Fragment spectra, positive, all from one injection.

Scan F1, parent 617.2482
LARGE at m/z 177.0546 [C10H9O3+].
SMALL at m/z 145.0282 [C9H5O2+] 265.1543 [C14H21N2O3+] 291.1334 [C15H19N2O4+] 293.0803 [C18H13O4+] 353.1013 [C20H17O6+] 325.1072 [C19H17O5+] 178.0582 251.0917 72.0810 349.0706 248.1271 [C14H18NO3+] 89.1075 117.0334 [C8H5O+] 137.0596 115.0865 [C5H11N2O+].
Which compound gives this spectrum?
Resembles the [M+H]+ spectrum of Diferuloyl putrescine (COc1cc(C=CC(=O)NCCCCNC(=O)C=Cc2ccc(O)c(OC)c2)ccc1O, m/z 441.2020); the precursor differs by +C10H8O3. (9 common, 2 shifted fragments) Likely C34H36N2O9, observed as [M+H]+. Suggests a feruloyl group added. Treat the relationship as a lead only. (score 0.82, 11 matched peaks). Retention time: 264 s.

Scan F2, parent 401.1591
LARGE at m/z 369.1331 [C21H21O6+ (loss of CH4O)] 149.0598 [C9H9O2+] 177.0546 [C10H9O3+] 209.0807 [C11H13O4+] 181.0858 [C10H13O3+] 121.0647 [C8H9O+] 153.0910 [C9H13O2+] 167.0702 [C9H11O3+].
SMALL at m/z 93.0336 [C6H5O+] 401.1621 [C22H25O7+ (precursor)] 191.0702 [C11H11O3+] 106.0413 [C7H6O+•] 125.0597 [C7H9O2+] 370.1370 383.1507 192.0786 147.0443 [C9H7O2+] 131.0491 [C9H7O+].
Identity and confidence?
Ion formula C22H25O7+; adduct and structure open. Retention time: 264 s.

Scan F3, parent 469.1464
LARGE at m/z 161.0597 [C10H9O2+] 133.0647 [C9H9O+] 181.0493 [C9H9O4+] 147.0442 [C9H7O2+] 131.0492 [C9H7O+] 219.0622 [C10H12NaO4+] 105.0698 [C8H9+].
SMALL at m/z 177.0540 [C10H9O3+] 469.1455 [C23H26NaO9+ (precursor)] 225.0751 [C11H13O5+] 91.9115 140.0680 193.0493 [C10H9O4+] 203.1151 185.0585 187.0753 [C12H11O2+] 353.9553.
What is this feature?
Ion formula C23H26NaO9+; adduct and structure open. Another ion of the same compound would help confirm this. Retention time: 264 s.

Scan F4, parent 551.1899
LARGE at m/z 137.0597 [C8H9O2+] 147.0440 [C9H7O2+] 151.0392 [C8H7O3+].
SMALL at m/z 177.0543 [C10H9O3+] 148.0472 326.1092 167.0704 [C9H11O3+] 175.0748 [C11H11O2+] 184.0733 [C9H12O4+•] 325.1069 [C19H17O5+] 119.0490 [C8H7O+] 310.0810 107.0491 [C7H7O+] 311.0878 181.0489 [C9H9O4+] 161.0596 [C10H9O2+] 337.1067 [C20H17O5+] 233.0809 [C13H13O4+].
Annotation?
C30H31O10+; most likely C30H30O10 as [M+H]+. No structure assigned. Retention time: 263 s.

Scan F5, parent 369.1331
LARGE at m/z 147.0440 [C9H7O2+] 337.1067 [C20H17O5+ (loss of CH4O)] 167.0702 [C9H11O3+] 369.1337 [C21H21O6+ (precursor)] 181.0494 [C9H9O4+] 277.0853 [C18H13O3+ (loss of C3H8O3)].
SMALL at m/z 137.0596 [C8H9O2+] 309.1112 [C19H17O4+ (loss of C2H4O2)] 151.0391 [C8H7O3+] 338.1129 107.0491 [C7H7O+] 187.0753 [C12H11O2+] 249.0907 [C17H13O2+] 305.0810 [C19H13O4+ (loss of C2H8O2)] 119.0491 [C8H7O+] 341.1381 [C20H21O5+ (loss of CO)] 322.0831 81.0700 [C6H9+].
What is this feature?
Tentative composition C21H21O6+. May be an in-source fragment of F2. Retention time: 263 s.

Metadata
Source given for the study: C57BL/6N
Mass spectrometer: Q Exactive
Run details: time: necropsy; latitude and longitude as deposited: 42.06 N, 87.67 W; method: C18 reverse phase, positive mode, Q Exactive; extract: methanol-water (1:1); material: rodent bedding
Project: ONR Primary - Stool
Keywords: sleep, GNPS, ONR, Stool, Metabolomics
